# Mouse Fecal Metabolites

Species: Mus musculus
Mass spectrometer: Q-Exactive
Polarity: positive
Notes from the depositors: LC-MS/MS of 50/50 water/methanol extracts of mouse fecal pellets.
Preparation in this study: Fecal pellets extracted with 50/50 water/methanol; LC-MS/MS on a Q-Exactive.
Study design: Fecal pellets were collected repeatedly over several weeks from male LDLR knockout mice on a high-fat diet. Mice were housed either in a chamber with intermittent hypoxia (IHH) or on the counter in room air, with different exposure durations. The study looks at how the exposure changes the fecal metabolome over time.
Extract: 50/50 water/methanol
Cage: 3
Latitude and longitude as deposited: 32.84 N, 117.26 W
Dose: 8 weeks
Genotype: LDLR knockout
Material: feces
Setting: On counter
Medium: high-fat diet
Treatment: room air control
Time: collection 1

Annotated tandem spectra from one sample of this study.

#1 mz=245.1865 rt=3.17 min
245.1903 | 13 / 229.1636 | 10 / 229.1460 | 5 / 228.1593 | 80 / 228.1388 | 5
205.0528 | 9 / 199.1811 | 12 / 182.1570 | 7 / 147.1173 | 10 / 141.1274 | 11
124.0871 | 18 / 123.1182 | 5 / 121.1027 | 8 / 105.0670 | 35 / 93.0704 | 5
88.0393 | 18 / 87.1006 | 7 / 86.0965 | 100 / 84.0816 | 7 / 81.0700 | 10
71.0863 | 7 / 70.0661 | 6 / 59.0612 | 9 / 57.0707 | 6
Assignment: Ion C12H25N2O3+, likely [M+H]+ of C12H24N2O3; structure open.
Fragment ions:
228.1593 C12H22NO3+ loss of NH3
199.1811 C11H23N2O+ loss of CH2O2
147.1173 C11H15+ loss of CH10N2O3
141.1274 C9H17O+ loss of C3H8N2O2
123.1182 C9H15+ loss of C3H10N2O3
121.1027 C9H13+ loss of C3H12N2O3
105.0670 C3H9N2O2+ loss of C9H16O
93.0704 C7H9+ loss of C5H16N2O3
88.0393 C3H6NO2+ loss of C9H19NO
86.0965 C5H12N+ loss of C7H13NO3
84.0816 C5H10N+ loss of C7H15NO3
81.0700 C6H9+ loss of C6H16N2O3
71.0863 C5H11+ loss of C7H14N2O3
70.0661 C4H8N+ loss of C8H17NO3
59.0612 C2H7N2+ loss of C10H18O3
57.0707 C4H9+ loss of C8H16N2O3
Chance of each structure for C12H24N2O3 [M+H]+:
CCCCCCCCC(=O)NCC(N)C(=O)O (in silico), p=14%
CCCCCCCCC(=O)NC(CN)C(=O)O (in silico), p=4%
something else, p=82%

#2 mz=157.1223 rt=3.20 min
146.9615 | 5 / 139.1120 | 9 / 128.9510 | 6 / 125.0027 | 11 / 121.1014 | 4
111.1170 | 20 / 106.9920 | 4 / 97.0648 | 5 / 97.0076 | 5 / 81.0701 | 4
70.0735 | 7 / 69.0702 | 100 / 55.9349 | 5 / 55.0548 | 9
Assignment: Ion C9H17O2+, likely [M+H]+ of C9H16O2; structure open.
Fragment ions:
139.1120 C9H15O+ loss of H2O
121.1014 C9H13+ loss of 2 H2O
111.1170 C8H15+ loss of CH2O2
97.0648 C6H9O+ loss of C3H8O
81.0701 C6H9+ loss of C3H8O2
69.0702 C5H9+ loss of C4H8O2
55.0548 C4H7+ loss of C5H10O2
Chance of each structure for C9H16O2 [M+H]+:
Delta-nonalactone, CCCCC1CCCC(=O)O1, p=29%
3-Methyl-4-octanolide, CCCCC1OC(=O)CC1C, p=8%
-Nonanolactone, CCCCCC1CCC(=O)O1, p=6%
5-butyl-3-methyloxolan-2-one, CCCCC1CC(C)C(=O)O1, p=4%
7-propyloxepan-2-one, CCCC1CCCCC(=O)O1, p=4%
something else, p=49%

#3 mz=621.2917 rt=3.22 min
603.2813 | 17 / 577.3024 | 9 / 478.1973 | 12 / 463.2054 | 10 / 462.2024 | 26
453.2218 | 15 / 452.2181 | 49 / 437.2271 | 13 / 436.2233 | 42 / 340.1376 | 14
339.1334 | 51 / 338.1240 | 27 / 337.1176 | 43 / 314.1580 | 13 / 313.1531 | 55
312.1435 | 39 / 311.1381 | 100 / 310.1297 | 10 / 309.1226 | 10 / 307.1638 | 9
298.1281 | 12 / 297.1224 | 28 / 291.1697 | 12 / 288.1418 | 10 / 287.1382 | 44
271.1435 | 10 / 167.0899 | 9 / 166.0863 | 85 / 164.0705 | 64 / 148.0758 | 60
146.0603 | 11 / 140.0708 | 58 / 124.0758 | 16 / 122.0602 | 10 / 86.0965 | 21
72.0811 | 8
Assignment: Ion C33H41N4O8+, likely [M+H]+ of C33H40N4O8; structure open. Likely class: Tetrapyrroles and derivatives.
Fragment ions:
603.2813 C33H39N4O7+ loss of H2O
577.3024 C32H41N4O6+ loss of CO2
478.1973 C26H28N3O6+ loss of C7H13NO2
462.2024 C26H28N3O5+ loss of C7H13NO3
452.2181 C25H30N3O5+ loss of C8H11NO3
436.2233 C25H30N3O4+ loss of C8H11NO4
339.1334 C19H19N2O4+
338.1240 C16H20NO7+
310.1297 C15H20NO6+
309.1226 C18H17N2O3+
297.1224 C17H17N2O3+
291.1697 C16H23N2O3+
287.1382 C16H19N2O3+
271.1435 C16H19N2O2+
166.0863 C9H12NO2+
164.0705 C9H10NO2+
148.0758 C9H10NO+
146.0603 C9H8NO+
140.0708 C7H10NO2+
124.0758 C7H10NO+
122.0602 C7H8NO+
86.0965 C5H12N+
72.0811 C4H10N+

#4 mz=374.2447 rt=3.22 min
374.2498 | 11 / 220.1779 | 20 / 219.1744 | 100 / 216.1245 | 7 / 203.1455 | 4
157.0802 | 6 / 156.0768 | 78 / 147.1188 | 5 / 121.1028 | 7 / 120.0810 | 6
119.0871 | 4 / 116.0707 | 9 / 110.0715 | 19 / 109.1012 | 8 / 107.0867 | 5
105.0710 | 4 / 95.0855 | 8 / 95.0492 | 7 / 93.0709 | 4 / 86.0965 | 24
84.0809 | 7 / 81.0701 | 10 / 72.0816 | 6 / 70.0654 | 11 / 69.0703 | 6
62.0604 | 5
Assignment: Ion C21H32N3O3+, likely [M+H]+ of C21H31N3O3; structure open.
Fragment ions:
219.1744 C15H23O+ loss of C6H9N3O2
156.0768 C6H10N3O2+
120.0810 C8H10N+
116.0707 C5H10NO2+
110.0715 C5H8N3+
109.1012 C8H13+
107.0867 C8H11+
105.0710 C8H9+
95.0855 C7H11+
95.0492 C6H7O+
93.0709 C7H9+
86.0965 C5H12N+
84.0809 C5H10N+
81.0701 C6H9+
72.0816 C4H10N+
70.0654 C4H8N+
69.0703 C5H9+
62.0604 C2H8NO+
Chance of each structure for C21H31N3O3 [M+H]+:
CC(C)(C)c1cc(CNC(Cc2cnc[nH]2)C(=O)O)cc(C(C)(C)C)c1O (in silico), p=20%
something else, p=80%

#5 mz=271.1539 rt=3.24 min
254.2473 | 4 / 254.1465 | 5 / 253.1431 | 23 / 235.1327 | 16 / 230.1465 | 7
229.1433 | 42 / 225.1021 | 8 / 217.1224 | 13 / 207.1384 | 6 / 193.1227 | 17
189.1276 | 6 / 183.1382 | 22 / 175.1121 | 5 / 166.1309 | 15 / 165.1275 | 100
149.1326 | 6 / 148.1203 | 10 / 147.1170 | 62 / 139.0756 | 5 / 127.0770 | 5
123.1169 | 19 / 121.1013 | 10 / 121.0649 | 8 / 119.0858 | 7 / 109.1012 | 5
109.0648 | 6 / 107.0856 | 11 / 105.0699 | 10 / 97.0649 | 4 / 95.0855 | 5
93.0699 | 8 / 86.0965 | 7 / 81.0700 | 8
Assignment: Ion C14H23O5+, likely [M+H]+ of C14H22O5; structure open.
Fragment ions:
253.1431 C14H21O4+ loss of H2O
235.1327 C14H19O3+ loss of 2 H2O
229.1433 C12H21O4+ loss of C2H2O
217.1224 C14H17O2+ loss of 3 H2O
207.1384 C13H19O2+ loss of CH2O2 + H2O
193.1227 C12H17O2+ loss of C2H6O3
189.1276 C13H17O+ loss of CH6O4
183.1382 C11H19O2+ loss of C3H4O3
175.1121 C12H15O+ loss of C2H8O4
165.1275 C11H17O+ loss of C3H6O4
149.1326 C11H17+ loss of C3H6O5
147.1170 C11H15+ loss of C3H8O5
139.0756 C8H11O2+ loss of C6H12O3
123.1169 C9H15+ loss of C5H8O5
121.1013 C9H13+ loss of C5H10O5
121.0649 C8H9O+ loss of C6H14O4
119.0858 C9H11+ loss of C5H12O5
109.1012 C8H13+ loss of C6H10O5
109.0648 C7H9O+ loss of C7H14O4
107.0856 C8H11+ loss of C6H12O5
105.0699 C8H9+ loss of C6H14O5
97.0649 C6H9O+ loss of C8H14O4
95.0855 C7H11+ loss of C7H12O5
93.0699 C7H9+ loss of C7H14O5
81.0700 C6H9+ loss of C8H14O5
